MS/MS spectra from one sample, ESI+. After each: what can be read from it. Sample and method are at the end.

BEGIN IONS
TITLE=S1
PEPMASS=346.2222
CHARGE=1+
102.0918 999 C5H12NO+
346.2222 577 C17H32NO6+ (precursor)
123.1171 202 C9H15+
103.0952 65
81.0706 51 C6H9+
145.0516 43
END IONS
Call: Likely formula C17H31NO6 ([M+H]+, ion C17H32NO6+). Estimated probability 0.99. RT = 72 s.
Structure candidates for C17H31NO6 [M+H]+, most likely first: 0.16 CC1(C)CC(OC(=O)CCC(=O)OCCO)CC(C)(C)N1CCO (in silico); 0.05 CC1(C)CC(OCCOC(=O)CCC(=O)O)CC(C)(C)N1CCO (in silico); 0.79 something else

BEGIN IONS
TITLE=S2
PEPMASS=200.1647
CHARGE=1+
102.0918 999
128.9510 272
146.9613 192
83.0498 163 C5H7O+
194.9435 146
158.9634 84
135.9453 80
153.9559 79
169.0521 62
103.0960 56
END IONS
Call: The ion is C11H22NO2+. Estimated probability 0.93. RT = 88 s

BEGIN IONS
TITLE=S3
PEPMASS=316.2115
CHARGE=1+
102.0917 999 C5H12NO+
316.2116 524 C16H30NO5+ (precursor)
123.1170 214 C9H15+
103.0950 63
81.0704 53 C6H9+
END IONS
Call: Likely formula C16H29NO5 ([M+H]+, ion C16H30NO5+). Estimated probability 0.92. RT = 102 s.
Structure candidates for C16H29NO5 [M+H]+, most likely first: 0.11 COC(=O)CCC(=O)OCCN1C(C)(C)CC(O)CC1(C)C; 0.03 CC1(C)CC(OC(=O)CCCC(=O)O)CC(C)(C)N1CCO (in silico); 0.03 COC(=O)CCC(=O)OC1CC(C)(C)N(CCO)C(C)(C)C1 (in silico); 0.83 something else

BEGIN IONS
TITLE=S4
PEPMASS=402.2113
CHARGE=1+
202.1074 999 C9H16NO4+
402.2120 471 C19H32NO8+ (precursor)
123.1171 253 C9H15+
145.0515 221
203.1108 127
102.0918 63 C5H12NO+
162.0763 60 C6H12NO4+
81.0705 58 C6H9+
84.0822 41
END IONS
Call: Likely formula C19H31NO8 ([M+H]+, ion C19H32NO8+). Estimated probability 0.98. RT = 108 s.
Structure candidates for C19H31NO8 [M+H]+, most likely first: 0.22 CC1(C)CC(OC(=O)CCC(=O)O)CC(C)(C)N1CCOC(=O)CCC(=O)O (in silico); 0.78 something else

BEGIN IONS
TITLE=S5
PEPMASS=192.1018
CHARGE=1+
192.1019 999 C11H14NO2+ (precursor)
135.0441 69 C8H7O2+ (C3H7N lost)
178.0865 30 C10H12NO2+ (CH2 lost)
150.0913 24 C9H12NO+ (C2H2O lost)
133.0648 19 C9H9O+ (C2H5NO lost)
170.9758 13
107.9603 9
161.0620 7
105.0714 7
167.9795 6
END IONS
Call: The ion is C11H14NO2+. Estimated probability 0.99. RT = 110 s

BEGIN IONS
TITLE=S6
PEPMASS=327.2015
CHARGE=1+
89.0603 999 C4H9O2+ (*CCOCCO)
133.0860 601 C6H13O3+ (*CCOCCOCCO)
177.1138 89
283.1760 61 C12H27O7+ (C2H4O lost)
END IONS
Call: Best structure, with high confidence: heptaethylene glycol, OCCOCCOCCOCCOCCOCCOCCO (C14H30O8, [M+H]+). Class: Organooxygen compounds. Estimated probability 0.99. RT = 111 s.
Structure candidates for C14H30O8 [M+H]+, most likely first: 0.99 heptaethylene glycol, OCCOCCOCCOCCOCCOCCOCCO; 0.01 something else

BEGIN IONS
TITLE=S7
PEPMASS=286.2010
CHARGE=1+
286.2011 999 C15H28NO4+ (precursor)
123.1169 263 C9H15+
140.1433 160 C9H18N+
81.0713 122
124.1213 36
129.0558 36 C6H9O3+
95.0868 27 C7H11+
147.0664 26 C6H11O4+
145.0504 24 C6H9O4+
78.0988 19
END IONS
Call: The ion is C15H28NO4+. Estimated probability 0.99. RT = 139 s

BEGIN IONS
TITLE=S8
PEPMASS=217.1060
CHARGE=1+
155.0703 999 C8H11O3+ (C2H6O2 lost)
217.1066 957 C10H17O5+ (precursor)
173.0809 923 C8H13O4+ (C2H4O lost)
111.0444 658 C6H7O2+
129.0549 225 C6H9O3+ (C4H8O2 lost)
83.0498 167 C5H7O+
194.9435 163
101.0602 156 C5H9O2+
89.0602 123 C4H9O2+
174.0866 115
END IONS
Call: The ion is C10H17O5+. Estimated probability 0.99. RT = 141 s

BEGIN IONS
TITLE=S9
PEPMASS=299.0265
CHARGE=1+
184.0064 999 C7H6NO3S+
299.0263 457 C10H11N4O3S2+ (precursor)
148.0524 347
193.1385 318
102.0917 299
200.1279 268
136.0394 264 C7H6NO2+
202.1075 263
123.1169 234
116.0279 215 C3H6N3S+
END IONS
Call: Likely formula C10H10N4O3S2 ([M+H]+, ion C10H11N4O3S2+). Estimated probability 0.99. RT = 144 s.
Structure candidates for C10H10N4O3S2 [M+H]+, most likely first: 0.12 Cc1nnc(NS(=O)(=O)c2ccc(NC=O)cc2)s1 (in silico); 0.88 something else

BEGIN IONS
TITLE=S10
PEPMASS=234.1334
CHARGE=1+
217.1071 999 C10H17O5+ (NH3 lost)
173.0809 451 C8H13O4+ (C2H7NO lost)
155.0702 323 C8H11O3+ (C2H9NO2 lost)
99.9875 227
111.0445 203 C6H7O2+
117.9978 169
218.1107 114
129.0562 70
206.9819 64
199.0995 57
END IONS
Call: The ion is C10H20NO5+. Another ion of the same compound would help confirm this. Estimated probability 0.95. RT = 144 s

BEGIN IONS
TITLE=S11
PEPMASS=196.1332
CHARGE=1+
154.1226 999 C9H16NO+ (C2H2O lost)
137.0961 479 C9H13O+ (C2H5NO lost)
109.0651 282 C7H9O+ (C4H9NO lost)
196.1333 126 C11H18NO2+ (precursor)
155.1261 113
109.1015 96 C8H13+ (C3H5NO2 lost)
136.1122 70 C9H14N+ (C2H4O2 lost)
138.0995 57
END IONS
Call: The ion is C11H18NO2+. Estimated probability 1.00. RT = 145 s

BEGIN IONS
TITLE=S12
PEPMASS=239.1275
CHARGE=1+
89.0603 999 C4H9O2+
207.1013 768 C12H15O3+ (CH4O lost)
195.1229 518
133.0860 388 C6H13O3+
165.0906 362 C10H13O2+ (C3H6O2 lost)
99.0446 339 C5H7O2+
239.1255 322
123.0819 316
179.1089 314
194.9463 266
END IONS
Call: The ion is C13H19O4+. Estimated probability 0.94. RT = 158 s.
Structure candidates for C13H18O4 [M+H]+, most likely first: 0.05 methyl 7-(3,5-dioxocyclopenten-1-yl)heptanoate, COC(=O)CCCCCCC1=CC(=O)CC1=O; 0.04 COC(=O)C=CC12OC1(C)C(=O)CCC2(C)C; 0.04 methyl 7-(3-oxo-6-oxabicyclo[3.1.0]hexan-2-yl)hept-5-enoate, COC(=O)CCCC=CCC1C(=O)CC2OC21; 0.87 something else

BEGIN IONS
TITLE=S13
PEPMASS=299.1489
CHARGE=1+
135.0805 999 C9H11O+
107.0859 536 C8H11+
129.0548 465 C6H9O3+
83.0497 291 C5H7O+
111.0443 285 C6H7O2+
147.0652 258 C6H11O4+
85.0290 230 C4H5O2+
165.0756 138 C6H13O5+
136.0841 107
87.0447 102 C4H7O2+
END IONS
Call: Likely formula C15H22O6 ([M+H]+, ion C15H23O6+). Estimated probability 0.97. RT = 159 s.
Structure candidates for C15H22O6 [M+H]+, most likely first: 0.17 Cc1ccc(C2OCC(O)C(C(O)C(O)CO)O2)cc1C; 0.08 Cc1ccc(C2OC(CO)C(O)C(C(O)CO)O2)cc1C; 0.06 Cc1ccc(C2OCC(O)C(C(O)C(O)CO)O2)c(C)c1; 0.69 something else

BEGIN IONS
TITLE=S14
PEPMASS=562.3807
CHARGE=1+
89.0603 999 C4H9O2+
133.0859 723 C6H13O3+
177.1146 239 C11H15NO+•
87.0451 104 C4H7O2+
147.1022 88 C7H15O3+
102.0927 84
103.0766 67 C5H11O2+
80.0496 63
430.2599 56
251.8408 52
END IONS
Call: The ion is C25H56NO12+. Estimated probability 0.99. RT = 171 s

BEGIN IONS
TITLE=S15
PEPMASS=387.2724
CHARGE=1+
205.1311 999 C10H18N2NaO+
178.1201 149 C9H17NNaO+
206.1344 135
END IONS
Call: The ion is C20H36N4NaO2+. Estimated probability 0.98. RT = 175 s

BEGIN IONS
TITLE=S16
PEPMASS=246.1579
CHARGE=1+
205.1311 999 C10H18N2NaO+ (C2H3N lost)
178.1202 193 C9H17NNaO+ (C3H4N2 lost)
206.1345 142
124.0871 98 C6H10N3+
END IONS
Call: The ion is C12H21N3NaO+. Another ion of the same compound would help confirm this. Estimated probability 0.90. RT = 176 s

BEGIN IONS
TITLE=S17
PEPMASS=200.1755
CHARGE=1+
156.1382 999 C9H18NO+ (CH4N2 lost)
183.1492 442 C10H19N2O+ (NH3 lost)
128.9509 270
146.9614 165
157.1421 114
158.9613 102
135.9453 97
153.9560 86
184.1528 75
88.9697 59
END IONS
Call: The ion is C10H22N3O+. Estimated probability 0.97. RT = 178 s

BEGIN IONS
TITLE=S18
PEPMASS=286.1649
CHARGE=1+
123.1170 999 C9H15+
86.0606 597 C4H8NO+
168.1381 256 C10H18NO+
286.1644 190 C14H24NO5+ (precursor)
81.0705 117 C6H9+
124.1205 114
112.0760 103 C6H10NO+
END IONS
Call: Likely formula C14H23NO5 ([M+H]+, ion C14H24NO5+). Estimated probability 0.98. RT = 178 s.
Structure candidates for C14H23NO5 [M+H]+, most likely first: 0.21 CC1(C)CC(OC(=O)CCC(=O)O)CC(C)(C)N1C=O (in silico); 0.79 something else

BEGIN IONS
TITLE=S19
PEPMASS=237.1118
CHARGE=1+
153.0910 999 C9H13O2+ (C4H4O2 lost)
177.0909 506 C11H13O2+ (C2H4O2 lost)
195.1016 339 C11H15O3+ (C2H2O lost)
89.0601 167 C4H9O2+
154.0945 151
237.1111 144 C13H17O4+ (precursor)
111.0818 114
213.9251 97
123.0819 94
196.1071 62
END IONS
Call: Likely formula C13H16O4 ([M+H]+, ion C13H17O4+). Estimated probability 0.95. RT = 195 s.
Structure candidates for C13H16O4 [M+H]+, most likely first: 0.07 (3-acetyl-4-hydroxy-2,5,6-trimethylphenyl) acetate, CC(=O)Oc1c(C)c(C)c(O)c(C(C)=O)c1C; 0.05 (4-acetyloxy-2,3,5-trimethylphenyl) acetate, CC(=O)Oc1cc(C)c(OC(C)=O)c(C)c1C; 0.03 (2-acetyloxy-3,4,5-trimethylphenyl) acetate, CC(=O)Oc1cc(C)c(C)c(C)c1OC(C)=O; 0.03 CC(=O)C(=CC=CC(C(C)=O)=C(C)O)C(C)=O (in silico); 0.82 something else

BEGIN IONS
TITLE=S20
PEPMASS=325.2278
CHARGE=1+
86.0970 999 C5H12N+
91.0548 710 C7H7+
325.2274 543 C21H29N2O+ (precursor)
233.1648 486 C14H21N2O+ (C7H8 lost)
84.0813 159 C5H10N+
234.1682 77
87.1003 67
92.0590 51
177.0935 40
END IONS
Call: The ion is C21H29N2O+. Class: Carboxylic acids and derivatives. Estimated probability 1.00. RT = 208 s

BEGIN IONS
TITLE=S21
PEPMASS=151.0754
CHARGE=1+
107.0859 999 C8H11+ (CO2 lost)
105.0703 119 C8H9+ (CH2O2 lost)
91.0547 117 C7H7+ (C2H4O2 lost)
151.0753 116 C9H11O2+ (precursor)
108.0892 116
109.0651 82 C7H9O+ (C2H2O lost)
133.0649 57 C9H9O+ (H2O lost)
END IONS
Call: Likely formula C9H10O2 ([M+H]+, ion C9H11O2+). Estimated probability 0.99. RT = 221 s.
Structure candidates for C9H10O2 [M+H]+, most likely first: 0.23 3,4-Dimethylbenzoic acid, Cc1ccc(C(=O)O)cc1C; 0.09 Hydrocinnamic acid, O=C(O)CCc1ccccc1; 0.08 3,5-dimethylbenzoic acid, Cc1cc(C)cc(C(=O)O)c1; 0.07 2,3-dimethylbenzoic acid, Cc1cccc(C(=O)O)c1C; 0.05 2,4-dimethylbenzoic acid, Cc1ccc(C(=O)O)c(C)c1; 0.48 something else

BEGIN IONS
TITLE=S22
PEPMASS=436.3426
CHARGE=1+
149.0235 999 C8H5O3+
338.2323 533 C19H32NO4+ (C7H14 lost)
298.2061 208
167.0365 174
133.0662 47
390.2061 41
END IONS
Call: The ion is C26H46NO4+. Class: Benzene and substituted derivatives. Estimated probability 0.94. RT = 223 s

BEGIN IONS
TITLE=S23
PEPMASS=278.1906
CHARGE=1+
278.1902 999 C20H24N+ (precursor)
233.1324 444 C18H17+ (C2H7N lost)
91.0547 353 C7H7+
105.0703 304 C8H9+
117.0701 283 C9H9+
191.0855 159 C15H11+ (C5H13N lost)
234.1357 106
155.0855 91 C12H11+
84.0813 88 C5H10N+
218.1089 75 C17H14+•
END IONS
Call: The ion is C20H24N+. Estimated probability 1.00. RT = 225 s

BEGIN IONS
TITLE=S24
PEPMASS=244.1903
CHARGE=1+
226.1801 999 C13H24NO2+ (H2O lost)
180.1747 252 C12H22N+ (CH2O2 + H2O lost)
227.1835 183
163.1481 141 C12H19+ (CH7NO3 lost)
81.0704 80 C6H9+
83.0860 67 C6H11+
95.0860 61 C7H11+
208.1697 61 C13H22NO+ (2 H2O lost)
107.0858 58 C8H11+
181.1610 58
END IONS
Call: Likely formula C13H25NO3 ([M+H]+, ion C13H26NO3+). Estimated probability 0.97. RT = 226 s.
Structure candidates for C13H25NO3 [M+H]+, most likely first: 0.21 13-amino-13-oxotridecanoic acid, NC(=O)CCCCCCCCCCCC(=O)O (in silico); 0.79 something else

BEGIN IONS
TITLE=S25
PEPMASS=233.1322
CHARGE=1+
233.1324 999 C18H17+ (precursor)
91.0548 387 C7H7+
105.0703 209 C8H9+
117.0701 154 C9H9+
218.1089 143 C17H14+•
191.0855 133 C15H11+ (C3H6 lost)
205.1011 101 C16H13+ (C2H4 lost)
155.0854 72 C12H11+ (C6H6 lost)
204.0933 51 C16H12+•
99.9875 36
END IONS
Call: The ion is C18H17+. Estimated probability 1.00. RT = 227 s

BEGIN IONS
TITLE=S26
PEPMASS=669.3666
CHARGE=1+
278.1902 999 C20H24N+
279.1935 248
233.1323 186 C18H17+
91.0547 84 C7H7+
105.0703 69 C8H9+
117.0701 65 C9H9+
END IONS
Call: The ion is C42H50N2NaO4+. Estimated probability 0.91. RT = 227 s.
Structure candidates for C21H25NO2 [2M+Na]+, most likely first: 0.15 CN(C)CCCC1(OC=O)c2ccccc2CCc2ccccc21 (in silico); 0.85 something else

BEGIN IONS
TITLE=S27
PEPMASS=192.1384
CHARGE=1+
119.0494 999 C8H7O+ (C4H11N lost)
192.1382 820 C12H18NO+ (precursor)
135.0441 173
120.0527 109
100.0761 57 C5H10NO+ (C7H8 lost)
END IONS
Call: The ion is C12H18NO+. Estimated probability 1.00. RT = 234 s

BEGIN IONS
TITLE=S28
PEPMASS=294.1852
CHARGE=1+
233.1325 999 C18H17+ (C2H7NO lost)
91.0547 649 C7H7+
117.0700 412 C9H9+
105.0702 402 C8H9+
294.1855 390 C20H24NO+ (precursor)
234.1394 295
90.9771 255
191.0879 231
218.1113 83
123.0815 77 C8H11O+
END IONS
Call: The ion is C20H24NO+. Estimated probability 1.00. RT = 236 s

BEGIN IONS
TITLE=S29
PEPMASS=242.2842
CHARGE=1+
242.2840 999 C16H36N+ (precursor)
142.1590 104 C9H20N+
186.2214 54 C12H28N+ (C4H8 lost)
184.2057 24 C12H26N+ (C4H10 lost)
226.1800 19
143.1628 12
100.1126 11 C6H14N+
187.2251 11
95.0868 7
81.0710 6
END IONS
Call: Best structure, with high confidence: Tetrabutylammonium, CCCC[N+](CCCC)(CCCC)CCCC (C16H36N, [M]+). Estimated probability 0.95. RT = 237 s.
Structure candidates for C16H36N [M]+, most likely first: 0.95 Tetrabutylammonium, CCCC[N+](CCCC)(CCCC)CCCC; 0.05 something else

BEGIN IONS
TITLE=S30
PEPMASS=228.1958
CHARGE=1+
95.0861 999 C7H11+
175.1480 708 C13H19+ (2 H2O + NH3 lost)
109.1016 673 C8H13+
212.0656 458
81.0705 433 C6H9+
83.0861 409 C6H11+
97.1017 306 C7H13+
193.1588 299 C13H21O+ (H2O + NH3 lost)
133.1013 238 C10H13+ (C3H13NO2 lost)
115.0757 237 C6H11O2+
END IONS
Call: The ion is C13H26NO2+. Estimated probability 1.00. RT = 244 s

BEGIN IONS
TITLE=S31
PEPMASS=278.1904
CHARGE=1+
278.1903 999 C20H24N+ (precursor)
233.1325 398 C18H17+ (C2H7N lost)
91.0548 288 C7H7+
105.0703 265 C8H9+
117.0702 239 C9H9+
191.0855 134 C15H11+ (C5H13N lost)
234.1359 98
84.0814 71 C5H10N+
155.0856 64 C12H11+
218.1092 61 C17H14+•
END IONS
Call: The ion is C20H24N+. Class: Dibenzocycloheptenes. Estimated probability 1.00. RT = 245 s

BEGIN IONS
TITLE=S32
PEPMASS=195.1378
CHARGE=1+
109.1015 999 C8H13+ (C4H6O2 lost)
135.0442 718
149.1325 618 C11H17+ (CH2O2 lost)
113.9640 583
167.1431 517 C11H19O+ (CO lost)
111.0808 458 C7H11O+ (C5H8O lost)
95.0860 394 C7H11+
89.0603 350
139.0754 337 C8H11O2+ (C4H8 lost)
195.1405 329 C12H19O2+ (precursor)
END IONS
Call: The ion is C12H19O2+. Estimated probability 1.00. RT = 254 s

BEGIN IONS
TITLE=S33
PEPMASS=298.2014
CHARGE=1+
256.1907 999 C14H26NO3+ (C2H2O lost)
238.1800 347 C14H24NO2+ (C2H4O2 lost)
298.2005 316 C16H28NO4+ (precursor)
182.1180 303 C10H16NO2+
136.1123 205 C9H14N+
165.0932 188
257.1950 160
224.1289 153 C12H18NO3+ (C4H10O lost)
111.0456 143
109.1027 108
END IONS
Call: The ion is C16H28NO4+. Estimated probability 0.99. RT = 257 s

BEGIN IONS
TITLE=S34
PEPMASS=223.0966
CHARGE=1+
149.0234 999 C8H5O3+ (C4H10O lost)
177.0546 214 C10H9O3+ (C2H6O lost)
150.0267 115
END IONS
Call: Best structure, with high confidence: Diethyl phthalate, CCOC(=O)c1ccccc1C(=O)OCC (C12H14O4, [M+H]+). Estimated probability 0.92. RT = 265 s.
Structure candidates for C12H14O4 [M+H]+, most likely first: 0.92 Diethyl phthalate, CCOC(=O)c1ccccc1C(=O)OCC; 0.08 something else

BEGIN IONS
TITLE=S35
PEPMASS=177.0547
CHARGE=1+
149.0234 999 C8H5O3+ (C2H4 lost)
150.0267 110
119.0494 90 C8H7O+ (C2H2O2 lost)
END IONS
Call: The ion is C10H9O3+. May be an in-source fragment. Estimated probability 0.96. RT = 265 s

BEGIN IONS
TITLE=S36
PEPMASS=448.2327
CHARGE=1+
133.0649 999 C9H9O+
297.1331 295 C15H21O6+
134.0682 110
279.1225 72 C15H19O5+
298.1362 58
151.0755 46 C9H11O2+
END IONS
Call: Likely formula C24H30O7 ([M+NH4]+, ion C24H34NO7+). Estimated probability 0.91. RT = 279 s

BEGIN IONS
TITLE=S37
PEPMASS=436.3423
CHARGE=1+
149.0233 999 C8H5O3+
167.0361 239
377.2461 82
293.1893 69
430.8690 54
150.0800 53
END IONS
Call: The ion is C26H46NO4+. Estimated probability 0.94. RT = 281 s.
Structure candidates for C26H42O4 [M+NH4]+, most likely first: 0.20 Dinonyl phthalate, CCCCCCCCCOC(=O)c1ccccc1C(=O)OCCCCCCCCC; 0.08 2-octadecoxycarbonylbenzoic acid, CCCCCCCCCCCCCCCCCCOC(=O)c1ccccc1C(=O)O; 0.07 Octyl decyl phthalate, CCCCCCCCCCOC(=O)c1ccccc1C(=O)OCCCCCCCC; 0.05 bis(2-ethylheptyl) benzene-1,2-dicarboxylate, CCCCCC(CC)COC(=O)c1ccccc1C(=O)OCC(CC)CCCCC; 0.04 2-octadecan-5-yloxycarbonylbenzoic acid, CCCCCCCCCCCCCC(CCCC)OC(=O)c1ccccc1C(=O)O; 0.56 something else

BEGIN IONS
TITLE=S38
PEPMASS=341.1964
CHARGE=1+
267.1226 999 C14H19O5+ (C4H10O lost)
107.0495 429 C7H7O+
149.0598 393 C9H9O2+
163.1116 257 C11H15O+
163.0751 257 C10H11O2+
323.1852 189 C18H27O5+ (H2O lost)
105.0349 170
268.1301 170 C14H20O5+•
101.0611 143
119.0716 105
END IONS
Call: Likely formula C18H28O6 ([M+H]+, ion C18H29O6+). Class: Benzene and substituted derivatives. Estimated probability 0.96. RT = 281 s.
Structure candidates for C18H28O6 [M+H]+, most likely first: 0.21 CC(C)(C)c1cc(CCC(=O)OCC(CO)(CO)CO)ccc1O (in silico); 0.79 something else

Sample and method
Source given for the study: environmental samples
Acquired on: Q Exactive
Preparation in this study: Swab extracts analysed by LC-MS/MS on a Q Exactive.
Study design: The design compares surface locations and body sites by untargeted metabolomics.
Run details: material: car surface swab; area: Driver
Title: MS Human habitat Group 3
Keywords: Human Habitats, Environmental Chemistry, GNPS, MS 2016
